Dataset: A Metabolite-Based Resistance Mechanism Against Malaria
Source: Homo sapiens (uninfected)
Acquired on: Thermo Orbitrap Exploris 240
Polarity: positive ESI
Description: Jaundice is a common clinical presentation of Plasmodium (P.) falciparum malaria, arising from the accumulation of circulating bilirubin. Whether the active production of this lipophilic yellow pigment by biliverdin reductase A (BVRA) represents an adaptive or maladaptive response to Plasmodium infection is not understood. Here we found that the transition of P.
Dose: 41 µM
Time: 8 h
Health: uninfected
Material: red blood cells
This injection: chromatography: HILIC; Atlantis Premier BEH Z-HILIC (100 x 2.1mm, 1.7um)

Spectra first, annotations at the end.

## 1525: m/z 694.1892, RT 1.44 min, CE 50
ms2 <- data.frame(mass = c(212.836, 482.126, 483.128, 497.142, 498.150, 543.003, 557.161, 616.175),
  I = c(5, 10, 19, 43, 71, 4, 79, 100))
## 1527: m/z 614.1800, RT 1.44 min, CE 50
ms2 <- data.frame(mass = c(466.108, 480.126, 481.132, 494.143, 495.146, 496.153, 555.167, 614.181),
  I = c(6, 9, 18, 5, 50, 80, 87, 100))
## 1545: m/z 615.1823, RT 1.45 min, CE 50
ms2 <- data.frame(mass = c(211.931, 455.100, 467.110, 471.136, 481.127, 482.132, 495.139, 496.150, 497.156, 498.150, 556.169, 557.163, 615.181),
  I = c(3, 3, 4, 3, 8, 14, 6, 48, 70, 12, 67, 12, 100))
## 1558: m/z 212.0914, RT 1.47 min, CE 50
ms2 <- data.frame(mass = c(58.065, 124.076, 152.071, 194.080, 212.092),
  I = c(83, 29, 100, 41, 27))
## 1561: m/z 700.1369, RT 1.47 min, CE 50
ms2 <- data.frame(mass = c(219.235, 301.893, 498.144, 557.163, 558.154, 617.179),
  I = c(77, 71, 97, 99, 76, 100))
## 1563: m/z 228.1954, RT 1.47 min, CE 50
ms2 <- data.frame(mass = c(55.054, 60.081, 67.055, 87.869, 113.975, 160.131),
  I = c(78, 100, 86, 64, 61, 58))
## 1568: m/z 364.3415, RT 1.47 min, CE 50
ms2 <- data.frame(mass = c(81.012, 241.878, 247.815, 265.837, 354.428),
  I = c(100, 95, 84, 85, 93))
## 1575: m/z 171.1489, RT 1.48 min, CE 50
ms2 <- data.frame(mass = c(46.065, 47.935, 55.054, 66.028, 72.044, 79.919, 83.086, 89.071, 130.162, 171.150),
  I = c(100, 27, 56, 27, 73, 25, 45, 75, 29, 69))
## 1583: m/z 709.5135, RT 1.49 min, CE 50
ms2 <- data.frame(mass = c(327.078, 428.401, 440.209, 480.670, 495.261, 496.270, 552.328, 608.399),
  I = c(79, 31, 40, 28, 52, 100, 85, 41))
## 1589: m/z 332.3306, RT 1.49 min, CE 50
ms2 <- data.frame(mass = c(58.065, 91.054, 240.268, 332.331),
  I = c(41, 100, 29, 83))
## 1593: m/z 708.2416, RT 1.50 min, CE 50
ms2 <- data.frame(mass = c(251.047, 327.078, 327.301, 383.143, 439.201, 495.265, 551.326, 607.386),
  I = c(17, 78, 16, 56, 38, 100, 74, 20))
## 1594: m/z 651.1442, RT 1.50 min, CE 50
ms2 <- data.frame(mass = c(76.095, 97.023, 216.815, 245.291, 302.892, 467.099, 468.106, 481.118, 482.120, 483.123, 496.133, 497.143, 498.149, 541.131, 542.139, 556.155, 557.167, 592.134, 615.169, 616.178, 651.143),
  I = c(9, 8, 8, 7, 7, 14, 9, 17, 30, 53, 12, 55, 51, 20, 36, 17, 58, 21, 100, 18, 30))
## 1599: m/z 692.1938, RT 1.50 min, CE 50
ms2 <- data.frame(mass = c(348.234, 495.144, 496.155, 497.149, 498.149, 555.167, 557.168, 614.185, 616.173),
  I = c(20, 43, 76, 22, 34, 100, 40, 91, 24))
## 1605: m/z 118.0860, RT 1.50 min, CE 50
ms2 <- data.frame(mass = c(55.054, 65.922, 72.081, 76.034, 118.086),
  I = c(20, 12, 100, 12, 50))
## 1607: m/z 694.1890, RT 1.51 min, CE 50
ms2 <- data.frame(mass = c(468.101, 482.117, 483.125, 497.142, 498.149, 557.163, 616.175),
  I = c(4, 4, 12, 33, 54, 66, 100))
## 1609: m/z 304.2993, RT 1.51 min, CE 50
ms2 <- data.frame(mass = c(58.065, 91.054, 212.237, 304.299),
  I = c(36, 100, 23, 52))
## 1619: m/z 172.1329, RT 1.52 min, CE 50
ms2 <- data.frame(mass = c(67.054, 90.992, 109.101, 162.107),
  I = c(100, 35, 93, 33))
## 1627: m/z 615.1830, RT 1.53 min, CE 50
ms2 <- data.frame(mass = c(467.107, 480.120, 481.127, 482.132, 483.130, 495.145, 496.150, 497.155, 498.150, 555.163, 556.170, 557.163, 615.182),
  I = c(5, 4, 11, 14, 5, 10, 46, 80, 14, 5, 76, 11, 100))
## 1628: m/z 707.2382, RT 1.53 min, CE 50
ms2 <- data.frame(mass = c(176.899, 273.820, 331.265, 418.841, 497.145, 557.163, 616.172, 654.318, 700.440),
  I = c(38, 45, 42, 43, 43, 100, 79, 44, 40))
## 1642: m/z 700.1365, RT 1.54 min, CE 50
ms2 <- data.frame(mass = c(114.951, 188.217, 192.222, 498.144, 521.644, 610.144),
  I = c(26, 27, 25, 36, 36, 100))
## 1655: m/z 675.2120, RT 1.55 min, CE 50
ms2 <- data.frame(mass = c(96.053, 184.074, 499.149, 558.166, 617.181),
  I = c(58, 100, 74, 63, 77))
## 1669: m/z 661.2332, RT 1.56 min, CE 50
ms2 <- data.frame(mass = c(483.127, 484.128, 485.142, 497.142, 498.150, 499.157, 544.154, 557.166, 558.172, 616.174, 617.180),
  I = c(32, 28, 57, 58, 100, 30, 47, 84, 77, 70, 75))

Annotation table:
1525 (694.1892): Not annotated.
1527 (614.1800): No confident match or formula.
1545 (615.1823): No confident match or formula.
1558 (212.0914): The ion is C10H14NO4+.
Fragment ions: 58.065: C3H8N+ | 124.076: C7H10NO+ | 152.071: C8H10NO2+ | 212.092: precursor
1561 (700.1369): No confident match or formula.
1563 (228.1954): The ion is C13H26NO2+. Estimated probability 0.92.
Fragment ions: 55.054: C4H7+ | 60.081: C3H10N+ | 67.055: C5H7+
1568 (364.3415): No confident match or formula.
1575 (171.1489): 3-Cyclohexyl-1,1-dimethylurea, CN(C)C(=O)NC1CCCCC1 or a close isomer (C9H18N2O, [M+H]+). Class: Organic carbonic acids and derivatives. Estimated probability 0.94.
Ranked candidates for C9H18N2O [M+H]+: 3-Cyclohexyl-1,1-dimethylurea, CN(C)C(=O)NC1CCCCC1, p=0.45 | none of these, p=0.55
Fragment ions: 46.065: C2H8N+ | 55.054: C4H7+ | 72.044: C3H6NO+ | 83.086: C6H11+ | 89.071: C3H9N2O+ | 171.150: precursor
1583 (709.5135): No annotation.
1589 (332.3306): Benzyl-dimethyl-tetradecylammonium, CCCCCCCCCCCCCC[N+](C)(C)Cc1ccccc1 or a close isomer (C23H42N, [M]+). Class: Benzene and substituted derivatives. Estimated probability 0.97.
Ranked candidates for C23H42N [M]+: Benzyl-dimethyl-tetradecylammonium, CCCCCCCCCCCCCC[N+](C)(C)Cc1ccccc1, p=0.97 | none of these, p=0.03
Fragment ions: 58.065: C3H8N+ | 91.054: C7H7+ | 240.268: C16H34N+ | 332.331: precursor
1593 (708.2416): Unknown.
1594 (651.1442): Unknown.
1599 (692.1938): No confident match or formula.
1605 (118.0860): The ion is C5H12NO2+. Class: Carboxylic acids and derivatives. Estimated probability 1.00.
Fragment ions: 55.054: C4H7+ | 72.081: C4H10N+ | 118.086: precursor
1607 (694.1890): No confident match or formula.
1609 (304.2993): Benzododecinium, CCCCCCCCCCCC[N+](C)(C)Cc1ccccc1 or a close isomer (C21H38N, [M]+). Class: Benzene and substituted derivatives.
Ranked candidates for C21H38N [M]+: Benzododecinium, CCCCCCCCCCCC[N+](C)(C)Cc1ccccc1, p=0.97 | none of these, p=0.03
Fragment ions: 58.065: C3H8N+ | 91.054: C7H7+ | 212.237: C14H30N+ | 304.299: precursor
1619 (172.1329): The ion is C9H18NO2+.
Fragment ions: 67.054: C5H7+ | 109.101: C8H13+
1627 (615.1830): No annotation.
1628 (707.2382): Not annotated.
1642 (700.1365): No annotation.
1655 (675.2120): No annotation.
1669 (661.2332): Not annotated.
